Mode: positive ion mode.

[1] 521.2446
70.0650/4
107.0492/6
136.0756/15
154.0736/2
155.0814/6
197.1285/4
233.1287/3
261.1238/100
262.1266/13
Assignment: Ion formula C28H33N4O6+; adduct and structure open. Class: Carboxylic acids and derivatives. Confidence 1.00. tR 1.4 min.

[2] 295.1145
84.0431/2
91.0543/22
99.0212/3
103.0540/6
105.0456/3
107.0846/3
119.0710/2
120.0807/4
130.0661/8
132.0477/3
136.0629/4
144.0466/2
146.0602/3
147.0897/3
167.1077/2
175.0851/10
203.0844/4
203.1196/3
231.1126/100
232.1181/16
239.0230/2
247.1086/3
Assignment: C14H19N2O3S+; most likely C14H18N2O3S as [M+H]+. No structure assigned. Confidence 0.95. tR 1.5 min.

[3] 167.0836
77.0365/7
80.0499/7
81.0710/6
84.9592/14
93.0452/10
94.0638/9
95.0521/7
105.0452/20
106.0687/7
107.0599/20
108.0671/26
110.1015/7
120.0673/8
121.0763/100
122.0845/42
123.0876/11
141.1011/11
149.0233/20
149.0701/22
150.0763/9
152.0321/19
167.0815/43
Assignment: C8H11N2O2+; most likely C8H10N2O2 as [M+H]+. No structure assigned. Confidence 0.91. tR 1.5 min.

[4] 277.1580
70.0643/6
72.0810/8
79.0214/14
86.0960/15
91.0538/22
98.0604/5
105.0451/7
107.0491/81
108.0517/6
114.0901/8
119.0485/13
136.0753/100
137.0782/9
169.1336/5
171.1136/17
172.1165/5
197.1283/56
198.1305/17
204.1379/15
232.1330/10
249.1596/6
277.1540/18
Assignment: Ion formula C15H21N2O3+; adduct and structure open. Class: Carboxylic acids and derivatives. Confidence 0.99. tR 1.7 min.

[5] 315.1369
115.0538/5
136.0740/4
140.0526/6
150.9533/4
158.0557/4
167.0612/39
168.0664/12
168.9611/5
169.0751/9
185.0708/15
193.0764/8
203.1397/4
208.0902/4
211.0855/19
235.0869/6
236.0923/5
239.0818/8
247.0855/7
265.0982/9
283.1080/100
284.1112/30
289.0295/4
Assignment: C17H19N2O4+; most likely C17H18N2O4 as [M+H]+. No structure assigned. Class: Harmala alkaloids. Confidence 0.93. tR 2.0 min.
Possible structures for C17H18N2O4 [M+H]+ (probability): COC(CC(=O)c1nccc2c1[nH]c1ccccc12)C(O)CO (in silico), p=0.13; something else, p=0.87

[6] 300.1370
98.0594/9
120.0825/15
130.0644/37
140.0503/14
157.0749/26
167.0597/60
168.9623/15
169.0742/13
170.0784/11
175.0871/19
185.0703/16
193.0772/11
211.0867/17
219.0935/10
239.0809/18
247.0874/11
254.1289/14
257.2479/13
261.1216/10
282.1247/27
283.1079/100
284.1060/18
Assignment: C16H18N3O3+; most likely C16H17N3O3 as [M+H]+. No structure assigned. Confidence 0.84. tR 2.0 min.

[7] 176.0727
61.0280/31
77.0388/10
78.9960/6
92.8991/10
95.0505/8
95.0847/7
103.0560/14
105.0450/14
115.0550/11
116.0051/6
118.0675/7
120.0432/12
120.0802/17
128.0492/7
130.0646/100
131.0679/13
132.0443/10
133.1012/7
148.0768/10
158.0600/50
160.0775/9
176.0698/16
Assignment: C10H10NO2+; most likely C10H9NO2 as [M+H]+. No structure assigned. Confidence 0.90. tR 2.1 min.

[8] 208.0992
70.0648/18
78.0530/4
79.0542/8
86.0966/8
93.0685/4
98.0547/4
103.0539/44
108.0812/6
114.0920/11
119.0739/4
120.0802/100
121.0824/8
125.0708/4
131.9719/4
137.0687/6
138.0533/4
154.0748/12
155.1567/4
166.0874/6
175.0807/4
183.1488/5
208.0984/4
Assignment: C11H14NO3+; most likely C11H13NO3 as [M+H]+. No structure assigned. Class: Carboxylic acids and derivatives. Confidence 0.92. tR 2.2 min.
Possible structures for C11H13NO3 [M+H]+ (probability): N-acetylphenylalanine, CC(=O)NC(Cc1ccccc1)C(=O)O, p=0.26; something else, p=0.74

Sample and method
MS platform: Xevo G2 Q-Tof
This injection: treatment: SAHA (HDAC inhibitor); run type: medium control
Project: Stachybotrys at
Accession: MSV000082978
